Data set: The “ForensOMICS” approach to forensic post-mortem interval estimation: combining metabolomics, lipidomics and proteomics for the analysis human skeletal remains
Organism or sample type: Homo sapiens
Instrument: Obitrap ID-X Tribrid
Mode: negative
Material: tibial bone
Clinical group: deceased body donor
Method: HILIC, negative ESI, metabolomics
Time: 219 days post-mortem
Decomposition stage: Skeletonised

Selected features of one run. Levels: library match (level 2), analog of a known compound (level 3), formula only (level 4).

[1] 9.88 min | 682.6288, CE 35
682.635	999	C42H84NO5- (precursor)
337.346	256	C23H45O-
383.351	169	C24H47O3-
426.394	89	C26H52NO3-
438.394	64	C27H52NO3-
255.231	38	C16H31O2-
267.232	35	C17H31O2-
382.366	33	C24H48NO2-
365.340	24	C24H45O2-
225.220	23	C15H29O-
450.449	21
450.839	20
124.118	19
568.724	19
Call: Composition C42H84NO5-; not identified further.

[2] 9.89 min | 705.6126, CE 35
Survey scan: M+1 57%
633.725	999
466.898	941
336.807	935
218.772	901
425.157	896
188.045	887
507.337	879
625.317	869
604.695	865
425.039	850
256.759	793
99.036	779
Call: Unknown.

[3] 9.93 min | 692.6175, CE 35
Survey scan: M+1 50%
646.611	999	C42H80NO3- (CH2O2 lost)
646.532	404
628.520	345
390.372	317	C26H48NO-
237.221	61	C16H29O-
616.601	59	C41H78NO2- (C2H4O3 lost)
347.330	55	C24H43O-
364.356	43	C24H46NO-
598.589	38
406.367	37
263.236	36
614.584	33
365.341	25
Call: Composition C43H82NO5-; not identified further.

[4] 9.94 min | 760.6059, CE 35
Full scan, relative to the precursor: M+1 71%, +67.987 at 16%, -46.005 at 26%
112.985	999	C2H2NaO4-
139.006	273
628.517	217
494.495	166	C32H64NO2-
568.601	149	C37H78NO2-
131.996	135
178.038	134
Call: Composition C44H83NNaO7-; not identified further. Another ion of the same compound would help confirm this.

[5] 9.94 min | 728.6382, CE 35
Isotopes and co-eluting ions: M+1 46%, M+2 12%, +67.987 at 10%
682.638	999	C42H84NO5- (CH2O2 lost)
337.348	159	C23H45O-
383.354	133
426.396	72	C26H52NO3-
438.396	54	C27H52NO3-
255.233	44	C16H31O2-
267.233	35
382.370	32
365.343	23
682.532	20
Call: Composition C43H86NO7-; not identified further. Class: Sphingolipids.

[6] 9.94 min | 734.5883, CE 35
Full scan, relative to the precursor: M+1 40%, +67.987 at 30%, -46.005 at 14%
112.985	999	C2H2NaO4-
688.577	677	C41H79NNaO5- (CH2O2 lost)
628.520	450	C38H71NNaO4-
253.030	188
294.840	173
691.631	165
219.031	157
263.109	151
343.694	150
259.166	145	C15H24NaO2-
141.890	121
151.180	110
105.880	83
93.091	76
Call: Composition C42H81NNaO7-; not identified further. Another ion of the same compound would help confirm this.

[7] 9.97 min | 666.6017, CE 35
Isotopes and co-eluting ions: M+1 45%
620.596	999	C40H78NO3- (CH2O2 lost)
364.356	218	C24H46NO-
321.315	64	C22H41O-
572.575	47	C39H74NO- (C2H6O4 lost)
338.341	41	C22H44NO-
263.237	35
237.221	35
380.352	34
392.388	34
588.568	29
590.583	26
339.324	26
620.511	22
Call: Composition C41H80NO5-; not identified further. Class: Sphingolipids.

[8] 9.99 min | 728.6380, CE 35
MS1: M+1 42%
682.638	999	C42H84NO5- (CH2O2 lost)
337.348	142	C23H45O-
383.354	126	C24H47O3-
426.396	69	C26H52NO3-
438.396	61	C27H52NO3-
255.233	38
267.234	32
682.532	21
Call: Composition C43H86NO7-; not identified further. Class: Sphingolipids.

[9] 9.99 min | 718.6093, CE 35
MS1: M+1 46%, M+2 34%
682.638	999	C42H84NO5- (HCl lost)
718.615	619	C42H85ClNO5- (precursor)
337.348	148	C23H45O-
383.354	108
672.628	56
267.233	56	C17H31O2-
672.361	54
174.956	51
426.395	41	C26H52NO3-
540.264	32
227.186	27
258.861	24
280.102	24
543.933	22
Call: Ion C42H85ClNO5-, likely [M+Cl]- of C42H85NO5; structure open.

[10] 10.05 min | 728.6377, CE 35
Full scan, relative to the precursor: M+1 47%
682.638	999	C42H84NO5- (CH2O2 lost)
426.394	91	C26H52NO3-
337.347	77	C23H45O-
728.636	64	C43H86NO7- (precursor)
204.132	55
328.844	55
621.840	52
340.161	51
108.883	48
Call: Composition C43H86NO7-; not identified further. Class: Sphingolipids.

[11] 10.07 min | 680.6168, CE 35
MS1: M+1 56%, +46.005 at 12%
634.612	999	C41H80NO3- (CH2O2 lost)
364.357	135	C24H46NO-
260.321	68
235.938	62
Call: Composition C42H82NO5-; not identified further. Class: Sphingolipids.

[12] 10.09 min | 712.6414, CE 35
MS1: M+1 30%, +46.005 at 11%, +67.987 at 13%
666.643	999	C42H84NO4- (CH2O2 lost)
410.401	169	C26H52NO2-
267.233	146	C17H31O2-
422.401	103	C27H52NO2-
367.359	101	C24H47O2-
366.375	98	C24H48NO-
392.390	75	C26H50NO-
408.383	64	C26H50NO2-
630.621	57	C42H80NO2- (CH6O4 lost)
304.914	50
174.956	44
581.763	39
383.883	38
505.934	37
Call: Ion C43H86NO6-, likely [M+HCOO]- of C42H85NO4; structure open. Class: Sphingolipids.

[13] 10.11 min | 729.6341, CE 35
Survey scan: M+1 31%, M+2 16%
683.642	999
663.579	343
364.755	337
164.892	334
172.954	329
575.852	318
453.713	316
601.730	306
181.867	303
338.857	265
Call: Unassigned.

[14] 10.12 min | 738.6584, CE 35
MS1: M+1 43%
692.652	999	C44H86NO4- (CH2O2 lost)
436.412	140	C28H54NO2-
656.627	129	C44H82NO2- (CH6O4 lost)
261.865	84
267.231	77	C17H31O2-
258.049	76
254.283	70	C17H36N-
150.847	70
108.081	66	C7H10N-
155.014	61
94.904	45
Call: Composition C45H88NO6-; not identified further.

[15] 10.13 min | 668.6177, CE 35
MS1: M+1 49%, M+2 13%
622.611	999	C40H80NO3- (CH2O2 lost)
364.356	164	C24H46NO-
574.592	97	C39H76NO- (C2H6O4 lost)
526.399	67
194.951	55
252.867	55
210.126	54
607.313	53
595.396	53
454.905	51
246.068	51
Call: Composition C41H82NO5-; not identified further. Class: Sphingolipids.

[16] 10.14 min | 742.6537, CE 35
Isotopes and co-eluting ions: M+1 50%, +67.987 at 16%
696.648	999	C43H86NO5- (CH2O2 lost)
351.361	104	C24H47O-
397.366	86	C25H49O3-
440.408	61	C27H54NO3-
452.408	55	C28H54NO3-
337.345	43	C23H45O-
255.231	34
267.231	32
383.351	27
396.382	21
Call: Composition C44H88NO7-; not identified further. Class: Sphingolipids.

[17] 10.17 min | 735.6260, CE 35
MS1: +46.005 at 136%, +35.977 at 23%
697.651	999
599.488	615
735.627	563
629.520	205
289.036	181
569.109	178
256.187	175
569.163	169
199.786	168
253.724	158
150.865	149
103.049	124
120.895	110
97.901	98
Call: Not annotated.

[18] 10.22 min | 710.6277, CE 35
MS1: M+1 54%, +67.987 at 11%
666.636	999	C42H84NO4- (CO2 lost)
422.398	171	C27H52NO2-
410.399	135	C26H52NO2-
367.357	93	C24H47O2-
267.232	83	C17H31O2-
392.389	67	C26H50NO-
408.383	59	C26H50NO2-
366.370	40
630.617	35
304.913	31
255.232	31
666.540	30
174.955	27
314.066	21
Call: Composition C43H84NO6-; not identified further. Class: Sphingolipids.

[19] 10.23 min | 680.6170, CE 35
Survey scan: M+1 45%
634.612	999	C41H80NO3- (CH2O2 lost)
378.372	182	C25H48NO-
392.388	63	C26H50NO-
335.330	59	C23H43O-
237.221	36
352.357	30
604.601	29
602.586	27
634.673	26
366.336	23
263.236	22
353.339	21
586.592	21
Call: Composition C42H82NO5-; not identified further. Class: Sphingolipids.

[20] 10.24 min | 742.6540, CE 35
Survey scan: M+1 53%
696.648	999	C43H86NO5- (CH2O2 lost)
397.366	129	C25H49O3-
351.362	87	C24H47O-
440.409	47	C27H54NO3-
452.408	44	C28H54NO3-
255.232	40	C16H31O2-
338.672	25
609.584	24
436.113	23
352.129	23
211.126	22
Call: Composition C44H88NO7-; not identified further.

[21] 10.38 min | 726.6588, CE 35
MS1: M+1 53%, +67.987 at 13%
680.658	999	C43H86NO4- (CH2O2 lost)
424.416	137	C27H54NO2-
112.985	101
436.417	100	C28H54NO2-
267.232	94	C17H31O2-
422.400	72	C27H52NO2-
380.389	65	C25H50NO-
127.147	62
367.355	55	C24H47O2-
674.054	55
381.375	53	C25H49O2-
189.040	50	C7H9O6-
230.869	49
184.957	42
Call: Ion C44H88NO6-, likely [M+HCOO]- of C43H87NO4; structure open. Class: Sphingolipids.

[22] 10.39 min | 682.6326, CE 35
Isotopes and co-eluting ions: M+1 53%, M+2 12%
636.627	999	C41H82NO3- (CH2O2 lost)
378.372	182	C25H48NO-
588.605	181	C40H78NO- (C2H6O4 lost)
290.970	147
92.870	139
643.304	130
101.009	112
Call: Composition C42H84NO5-; not identified further. Class: Sphingolipids.

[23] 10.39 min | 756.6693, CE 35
710.664	999	C44H88NO5- (CH2O2 lost)
578.359	152
710.456	119
337.345	115	C23H45O-
383.351	112	C24H47O3-
438.393	65	C27H52NO3-
620.406	65
426.392	51	C26H52NO3-
710.736	40
365.376	31
411.384	30
283.262	29
577.356	25
716.039	25
Call: Composition C45H90NO7-; not identified further.

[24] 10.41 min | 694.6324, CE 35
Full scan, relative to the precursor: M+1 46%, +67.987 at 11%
648.627	999	C42H82NO3- (CH2O2 lost)
392.387	225	C26H50NO-
648.530	78
618.617	76	C41H80NO2- (C2H4O3 lost)
237.221	61	C16H29O-
600.603	56	C41H78NO- (C2H6O4 lost)
349.345	50	C24H45O-
263.236	43	C18H31O-
630.525	35
281.881	31
97.068	31
223.096	30
337.896	26
Call: Composition C43H84NO5-; not identified further. Class: Sphingolipids.

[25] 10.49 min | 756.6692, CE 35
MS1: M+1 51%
710.663	999	C44H88NO5- (CH2O2 lost)
710.456	198
578.359	118
365.377	100	C25H49O-
411.381	60	C26H51O3-
383.351	50	C24H47O3-
337.345	49	C23H45O-
577.356	39
466.425	32
620.407	29
255.231	29
454.424	28
112.984	21
592.972	21
Call: Composition C45H90NO7-; not identified further. Class: Sphingolipids.

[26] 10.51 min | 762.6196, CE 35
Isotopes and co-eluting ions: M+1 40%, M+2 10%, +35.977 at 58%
112.985	999	C2H2NaO4-
717.293	127
273.766	126
197.186	117
293.030	111
292.756	106
110.975	103
151.045	90
118.030	82	C7H4NO-
129.106	76
108.034	69
103.052	65
Call: Composition C44H85NNaO7-; not identified further. Another ion of the same compound would help confirm this.

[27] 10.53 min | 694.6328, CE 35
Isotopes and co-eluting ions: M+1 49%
648.627	999	C42H82NO3- (CH2O2 lost)
392.387	269	C26H50NO-
349.346	76	C24H45O-
366.372	57	C24H48NO-
600.607	50	C41H78NO- (C2H6O4 lost)
618.616	47	C41H80NO2- (C2H4O3 lost)
237.221	46	C16H29O-
648.528	46
630.524	42
263.236	34
367.356	31
616.601	26
408.382	25
Call: Composition C43H84NO5-; not identified further.

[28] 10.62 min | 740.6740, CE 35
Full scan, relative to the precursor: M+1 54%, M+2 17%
694.668	999	C44H88NO4- (CH2O2 lost)
410.399	189	C26H52NO2-
438.429	119	C28H56NO2-
376.458	95
430.271	82
243.160	81	C13H23O4-
363.282	70
186.993	67
160.041	62
99.050	49
84.087	32
Call: Composition C45H90NO6-; not identified further. Class: Sphingolipids.

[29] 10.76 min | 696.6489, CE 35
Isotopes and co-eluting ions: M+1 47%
650.643	999	C42H84NO3- (CH2O2 lost)
392.387	236	C26H50NO-
367.356	84	C24H47O2-
349.346	84	C24H45O-
602.618	78	C41H80NO- (C2H6O4 lost)
408.384	44	C26H50NO2-
649.820	42
239.235	41	C16H31O-
437.222	37
270.199	37
285.756	36
266.740	35
422.142	35
125.927	35
Call: C42H85NO3, [M+HCOO]-: Cer 42:0;O2 or an isomer (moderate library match).

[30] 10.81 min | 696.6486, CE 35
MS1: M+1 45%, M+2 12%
650.643	999	C42H84NO3- (CH2O2 lost)
392.388	204	C26H50NO-
349.346	110	C24H45O-
602.622	104	C41H80NO- (C2H6O4 lost)
367.356	82	C24H47O2-
631.448	79
637.059	74
330.145	71
355.067	64
393.299	60
531.495	56	C32H67O5-
208.779	53
133.954	51
Call: Composition C43H86NO5-; not identified further.
